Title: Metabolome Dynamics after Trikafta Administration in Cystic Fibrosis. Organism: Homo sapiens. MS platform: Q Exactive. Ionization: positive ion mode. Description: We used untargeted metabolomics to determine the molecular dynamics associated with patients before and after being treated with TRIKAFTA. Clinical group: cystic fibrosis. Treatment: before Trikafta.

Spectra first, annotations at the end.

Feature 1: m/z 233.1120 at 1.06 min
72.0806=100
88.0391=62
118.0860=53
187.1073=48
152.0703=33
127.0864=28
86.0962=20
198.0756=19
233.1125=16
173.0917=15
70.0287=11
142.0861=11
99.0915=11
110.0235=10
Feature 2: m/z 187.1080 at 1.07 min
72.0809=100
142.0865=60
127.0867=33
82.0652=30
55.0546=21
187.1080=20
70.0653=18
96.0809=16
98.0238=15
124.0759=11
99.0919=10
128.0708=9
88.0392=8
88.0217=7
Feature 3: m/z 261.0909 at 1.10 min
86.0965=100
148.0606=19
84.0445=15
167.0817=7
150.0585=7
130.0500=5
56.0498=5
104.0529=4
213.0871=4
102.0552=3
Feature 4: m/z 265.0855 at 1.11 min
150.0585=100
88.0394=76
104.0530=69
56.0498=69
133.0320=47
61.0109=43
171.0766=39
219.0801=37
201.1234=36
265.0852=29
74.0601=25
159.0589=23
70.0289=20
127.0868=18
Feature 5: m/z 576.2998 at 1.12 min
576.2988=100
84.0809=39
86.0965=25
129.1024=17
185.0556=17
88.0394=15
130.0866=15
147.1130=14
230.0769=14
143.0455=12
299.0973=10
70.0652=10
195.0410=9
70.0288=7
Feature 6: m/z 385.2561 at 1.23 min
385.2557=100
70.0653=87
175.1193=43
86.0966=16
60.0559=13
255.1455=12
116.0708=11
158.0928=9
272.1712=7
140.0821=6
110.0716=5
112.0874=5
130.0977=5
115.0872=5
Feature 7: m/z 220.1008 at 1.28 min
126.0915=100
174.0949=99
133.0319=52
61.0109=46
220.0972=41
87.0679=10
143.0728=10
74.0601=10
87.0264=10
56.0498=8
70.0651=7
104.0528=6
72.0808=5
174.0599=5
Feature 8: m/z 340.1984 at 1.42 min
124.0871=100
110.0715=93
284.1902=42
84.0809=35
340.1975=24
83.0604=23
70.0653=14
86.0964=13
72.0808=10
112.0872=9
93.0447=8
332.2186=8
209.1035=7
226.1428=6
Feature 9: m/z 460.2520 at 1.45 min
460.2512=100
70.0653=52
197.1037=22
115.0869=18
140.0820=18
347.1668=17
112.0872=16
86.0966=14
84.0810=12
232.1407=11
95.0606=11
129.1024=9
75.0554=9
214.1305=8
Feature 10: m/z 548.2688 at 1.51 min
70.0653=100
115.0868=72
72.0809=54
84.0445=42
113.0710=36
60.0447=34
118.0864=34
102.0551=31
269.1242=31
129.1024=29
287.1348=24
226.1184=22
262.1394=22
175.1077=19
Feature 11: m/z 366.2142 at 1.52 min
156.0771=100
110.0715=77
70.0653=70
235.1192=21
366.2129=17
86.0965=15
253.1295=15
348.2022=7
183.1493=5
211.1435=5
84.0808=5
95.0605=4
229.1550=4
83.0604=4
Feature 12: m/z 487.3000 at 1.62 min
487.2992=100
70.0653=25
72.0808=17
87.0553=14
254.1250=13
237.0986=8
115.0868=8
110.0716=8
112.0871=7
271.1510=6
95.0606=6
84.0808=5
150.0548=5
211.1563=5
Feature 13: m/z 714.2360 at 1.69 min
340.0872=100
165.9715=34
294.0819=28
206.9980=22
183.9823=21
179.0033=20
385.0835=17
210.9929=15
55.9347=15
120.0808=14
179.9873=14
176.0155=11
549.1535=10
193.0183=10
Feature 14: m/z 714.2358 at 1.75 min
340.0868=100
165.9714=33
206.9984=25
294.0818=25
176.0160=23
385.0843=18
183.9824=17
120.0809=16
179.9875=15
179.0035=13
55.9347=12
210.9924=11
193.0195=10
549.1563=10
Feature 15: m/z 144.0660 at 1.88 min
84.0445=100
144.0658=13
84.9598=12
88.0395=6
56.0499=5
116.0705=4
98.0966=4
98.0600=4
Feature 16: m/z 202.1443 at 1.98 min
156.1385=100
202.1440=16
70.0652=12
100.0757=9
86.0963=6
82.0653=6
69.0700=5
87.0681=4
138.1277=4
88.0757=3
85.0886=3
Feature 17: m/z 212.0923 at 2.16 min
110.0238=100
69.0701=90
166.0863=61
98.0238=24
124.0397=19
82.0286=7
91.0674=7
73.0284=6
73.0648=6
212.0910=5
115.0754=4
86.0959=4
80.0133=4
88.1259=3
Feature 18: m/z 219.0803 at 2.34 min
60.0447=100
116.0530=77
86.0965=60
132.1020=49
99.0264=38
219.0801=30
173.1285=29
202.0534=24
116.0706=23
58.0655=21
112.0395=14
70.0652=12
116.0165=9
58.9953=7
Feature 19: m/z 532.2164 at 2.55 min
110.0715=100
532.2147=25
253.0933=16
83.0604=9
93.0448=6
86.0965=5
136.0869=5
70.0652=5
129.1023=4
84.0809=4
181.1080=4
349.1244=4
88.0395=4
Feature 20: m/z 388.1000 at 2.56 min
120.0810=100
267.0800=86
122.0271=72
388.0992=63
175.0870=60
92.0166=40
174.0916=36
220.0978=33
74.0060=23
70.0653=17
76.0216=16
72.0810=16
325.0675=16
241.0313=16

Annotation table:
1 (233.1120): Likely formula C9H16N2O5 ([M+H]+, ion C9H17N2O5+). Likely class: Carboxylic acids and derivatives.
Peak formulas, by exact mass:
  70.0287 C3H4NO+
  72.0806 C4H10N+
  86.0962 C5H12N+
  88.0391 C3H6NO2+
  99.0915 C5H11N2+
  110.0235 C5H4NO2+
  118.0860 C5H12NO2+
  127.0864 C6H11N2O+
  142.0861 C7H12NO2+ loss of C2H5NO3
  152.0703 C8H10NO2+ loss of CH7NO3
  173.0917 C7H13N2O3+ loss of C2H4O2
  187.1073 C8H15N2O3+ loss of CH2O2
  198.0756 C9H12NO4+ loss of H2O + NH3
  233.1125 precursor
Chance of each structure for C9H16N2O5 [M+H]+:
  Aspartyl-Valine, CC(C)C(NC(=O)C(N)CC(=O)O)C(=O)O 0.18
  not listed 0.82
2 (187.1080): The ion is C8H15N2O3+. Likely class: Carboxylic acids and derivatives. Possibly formed in the source. Estimated probability 0.99.
Peak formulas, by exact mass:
  55.0546 C4H7+
  70.0653 C4H8N+
  72.0809 C4H10N+
  82.0652 C5H8N+
  88.0392 C3H6NO2+ loss of C5H9NO
  96.0809 C6H10N+ loss of C2H5NO3
  98.0238 C4H4NO2+ loss of C4H11NO
  99.0919 C5H11N2+ loss of C3H4O3
  124.0759 C7H10NO+ loss of CH5NO2
  127.0867 C6H11N2O+ loss of C2H4O2
  128.0708 C6H10NO2+ loss of C2H5NO
  142.0865 C7H12NO2+ loss of CH3NO
  187.1080 precursor
3 (261.0909): The ion is C10H17N2O4S+. Likely class: Carboxylic acids and derivatives. Estimated probability 0.96.
Peak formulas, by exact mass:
  56.0498 C3H6N+
  84.0445 C4H6NO+
  86.0965 C5H12N+
  104.0529 C4H10NS+
  130.0500 C5H8NO3+
  148.0606 C5H10NO4+
  150.0585 C5H12NO2S+
  167.0817 C8H11N2O2+ loss of C2H6O2S
  213.0871 C9H13N2O4+ loss of CH4S
4 (265.0855): Likely formula C9H16N2O5S ([M+H]+, ion C9H17N2O5S+). Likely class: Carboxylic acids and derivatives. Estimated probability 0.98.
Peak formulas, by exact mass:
  56.0498 C3H6N+
  61.0109 C2H5S+
  70.0289 C3H4NO+
  74.0601 C3H8NO+
  88.0394 C3H6NO2+
  104.0530 C4H10NS+
  127.0868 C6H11N2O+
  133.0320 C5H9O2S+
  150.0585 C5H12NO2S+
  159.0589 C6H11N2OS+
  171.0766 C7H11N2O3+ loss of C2H6O2S
  201.1234 C9H17N2O3+ loss of O2S
  219.0801 C8H15N2O3S+ loss of CH2O2
  265.0852 precursor
Chance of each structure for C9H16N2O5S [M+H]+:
  Asp-Met, CSCCC(NC(=O)C(N)CC(=O)O)C(=O)O 0.47
  not listed 0.53
5 (576.2998): Likely formula C23H41N7O10 ([M+H]+, ion C23H42N7O10+).
Peak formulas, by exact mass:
  70.0288 C3H4NO+
  70.0652 C4H8N+
  84.0809 C5H10N+
  86.0965 C5H12N+
  88.0394 C3H6NO2+
  129.1024 C6H13N2O+
  130.0866 C6H12NO2+
  143.0455 C5H7N2O3+
  147.1130 C6H15N2O2+
  185.0556 C7H9N2O4+
  230.0769 C8H12N3O5+
  299.0973 C10H19O10+
  576.2988 precursor
6 (385.2561): Likely formula C17H32N6O4 ([M+H]+, ion C17H33N6O4+). Likely class: Polypeptides.
Peak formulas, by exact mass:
  70.0653 C4H8N+
  86.0966 C5H12N+
  110.0716 C5H8N3+
  112.0874 C5H10N3+
  115.0872 C5H11N2O+
  116.0708 C5H10NO2+
  130.0977 C5H12N3O+
  140.0821 C6H10N3O+
  158.0928 C6H12N3O2+
  175.1193 C6H15N4O2+
  255.1455 C11H19N4O3+
  272.1712 C11H22N5O3+
  385.2557 precursor
Chance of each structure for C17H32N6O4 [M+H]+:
  leucylprolylarginine, CC(C)CC(N)C(=O)N1CCCC1C(=O)NC(CCCN=C(N)N)C(=O)O 0.18
  Ile-Pro-Arg, CCC(C)C(N)C(=O)N1CCCC1C(=O)NC(CCCN=C(N)N)C(=O)O 0.12
  not listed 0.70
7 (220.1008): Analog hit: Methionine | CSCCC(N)C(=O)O | [M+H]+ | delta +70.0419 | +C4H6O. Formula C9H17NO3S, [M+H]+. The formula is firmer than the structure.
Peak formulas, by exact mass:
  56.0498 C3H6N+
  61.0109 C2H5S+
  70.0651 C4H8N+
  87.0264 C4H7S+
  104.0528 C4H10NS+
  126.0915 C7H12NO+ loss of C2H6O2S
  133.0319 C5H9O2S+ loss of C4H9NO
  174.0949 C8H16NOS+ loss of CH2O2
8 (340.1984): Likely formula C15H25N5O4 ([M+H]+, ion C15H26N5O4+). Estimated probability 0.93.
Peak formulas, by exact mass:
  70.0653 C4H8N+
  72.0808 C4H10N+
  83.0604 C4H7N2+
  84.0809 C5H10N+
  86.0964 C5H12N+
  93.0447 C5H5N2+
  110.0715 C5H8N3+
  112.0872 C5H10N3+
  124.0871 C6H10N3+
  209.1035 C9H13N4O2+
  340.1975 precursor
9 (460.2520): Likely formula C18H33N7O7 ([M+H]+, ion C18H34N7O7+).
Peak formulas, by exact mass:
  70.0653 C4H8N+
  75.0554 C2H7N2O+
  84.0810 C5H10N+
  86.0966 C5H12N+
  95.0606 C5H7N2+
  112.0872 C5H10N3+
  115.0869 C5H11N2O+
  129.1024 C6H13N2O+
  140.0820 C6H10N3O+
  197.1037 C8H13N4O2+
  214.1305 C8H16N5O2+
  232.1407 C8H18N5O3+
  347.1668 C12H23N6O6+
  460.2512 precursor
10 (548.2688): Likely formula C21H37N7O10 ([M+H]+, ion C21H38N7O10+). Likely class: Polypeptides. Estimated probability 0.99.
Peak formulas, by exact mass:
  60.0447 C2H6NO+
  70.0653 C4H8N+
  72.0809 C4H10N+
  84.0445 C4H6NO+
  102.0551 C4H8NO2+
  113.0710 C5H9N2O+
  115.0868 C5H11N2O+
  118.0864 C5H12NO2+
  129.1024 C6H13N2O+
  175.1077 C7H15N2O3+
  226.1184 C10H16N3O3+
  262.1394 C10H20N3O5+
Chance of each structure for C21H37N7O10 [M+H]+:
  CC(C)C(NC(=O)CNC(=O)C(CO)NC(=O)C(CCCNC(N)=O)NC(=O)C(N)CCC(=O)O)C(=O)O (in silico) 0.12
  not listed 0.88
11 (366.2142): Likely formula C17H27N5O4 ([M+H]+, ion C17H28N5O4+).
Peak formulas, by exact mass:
  70.0653 C4H8N+
  84.0808 C5H10N+
  86.0965 C5H12N+
  110.0715 C5H8N3+
  156.0771 C6H10N3O2+
  183.1493 C10H19N2O+
  211.1435 C11H19N2O2+
  235.1192 C11H15N4O2+
  253.1295 C11H17N4O3+
  348.2022 C17H26N5O3+ loss of H2O
  366.2129 precursor
Chance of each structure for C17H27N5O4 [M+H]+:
  CC(C)CC(N)C(=O)N1CCCC1C(=O)NC(Cc1cnc[nH]1)C(=O)O 0.49
  CCC(C)C(N)C(=O)N1CCCC1C(=O)NC(Cc1cnc[nH]1)C(=O)O 0.06
  not listed 0.45
12 (487.3000): Likely formula C20H38N8O6 ([M+H]+, ion C20H39N8O6+). Likely class: Polypeptides. Estimated probability 0.97.
Peak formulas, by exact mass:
  70.0653 C4H8N+
  72.0808 C4H10N+
  84.0808 C5H10N+
  87.0553 C3H7N2O+
  95.0606 C5H7N2+
  110.0716 C5H8N3+
  112.0871 C5H10N3+
  115.0868 C5H11N2O+
  150.0548 C8H8NO2+
  211.1563 C10H19N4O+
  237.0986 C10H13N4O3+
  254.1250 C10H16N5O3+
  271.1510 C10H19N6O3+
  487.2992 precursor
Chance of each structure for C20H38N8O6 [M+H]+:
  CC(C)C(NC(=O)C(NC(=O)C(CCCNC(=N)N)NC(=O)C(N)CC(N)=O)C(C)C)C(=O)O (in silico) 0.17
  not listed 0.83
13 (714.2360): Unassigned.
14 (714.2358): No confident match or formula.
15 (144.0660): The ion is C6H10NO3+. Likely class: Carboxylic acids and derivatives. Estimated probability 1.00.
Peak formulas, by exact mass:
  56.0499 C3H6N+ loss of C3H4O3
  84.0445 C4H6NO+ loss of C2H4O2
  88.0395 C3H6NO2+ loss of C3H4O
  116.0705 C5H10NO2+ loss of CO
  144.0658 precursor
16 (202.1443): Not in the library, but it fragments like N-Methylisoleucine (CCC(C)C(NC)C(=O)O) offset by +56.0262 = +C3H4O. Ion C10H20NO3+, neutral C10H19NO3. The scaffold is a hypothesis.
Peak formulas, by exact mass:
  69.0700 C5H9+
  82.0653 C5H8N+
  100.0757 C5H10NO+
  156.1385 C9H18NO+ loss of CH2O2
  202.1440 precursor
17 (212.0923): The ion is C10H14NO4+. Likely class: Carboxylic acids and derivatives.
Peak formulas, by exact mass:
  69.0701 C5H9+
  73.0284 C3H5O2+
  73.0648 C4H9O+
  82.0286 C4H4NO+
  98.0238 C4H4NO2+
  110.0238 C5H4NO2+
  115.0754 C6H11O2+ loss of C4H3NO2
  124.0397 C6H6NO2+ loss of C4H8O2
  166.0863 C9H12NO2+ loss of CH2O2
  212.0910 precursor
18 (219.0803): Likely formula C8H14N2O3S ([M+H]+, ion C8H15N2O3S+). Likely class: Carboxylic acids and derivatives.
Peak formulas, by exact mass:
  58.0655 C3H8N+
  58.9953 C2H3S+
  60.0447 C2H6NO+
  70.0652 C4H8N+
  86.0965 C5H12N+
  99.0264 C5H7S+
  112.0395 C5H6NO2+
  116.0165 C4H6NOS+
  116.0530 C5H10NS+
  116.0706 C5H10NO2+
  132.1020 C6H14NO2+ loss of C2HNOS
  202.0534 C8H12NO3S+ loss of NH3
  219.0801 precursor
19 (532.2164): Likely formula C23H29N7O8 ([M+H]+, ion C23H30N7O8+). Likely class: Polypeptides. Estimated probability 1.00.
Peak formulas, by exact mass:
  70.0652 C4H8N+
  83.0604 C4H7N2+
  84.0809 C5H10N+
  86.0965 C5H12N+
  93.0448 C5H5N2+
  110.0715 C5H8N3+
  129.1023 C6H13N2O+
  136.0869 C7H10N3+
  532.2147 precursor
Chance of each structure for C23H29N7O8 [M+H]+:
  NC(=O)CC(NC(=O)C(CC(=O)O)NC(=O)C(N)Cc1cnc[nH]1)C(=O)NC(Cc1ccccc1)C(=O)O (in silico) 0.17
  not listed 0.83
20 (388.1000): Likely formula C15H21N3O5S2 ([M+H]+, ion C15H22N3O5S2+).
Peak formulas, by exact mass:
  70.0653 C4H8N+
  72.0810 C4H10N+
  74.0060 C2H4NS+
  76.0216 C2H6NS+
  92.0166 C2H6NOS+
  120.0810 C8H10N+
  122.0271 C3H8NO2S+
  174.0916 C11H12NO+
  175.0870 C10H11N2O+
  220.0978 C12H14NO3+
  267.0800 C12H15N2O3S+
  325.0675 C14H17N2O3S2+ loss of CH5NO2
  388.0992 precursor
Chance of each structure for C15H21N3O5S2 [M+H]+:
  NC(CSSCC(N)C(=O)NC(Cc1ccccc1)C(=O)O)C(=O)O (in silico) 0.19
  not listed 0.81
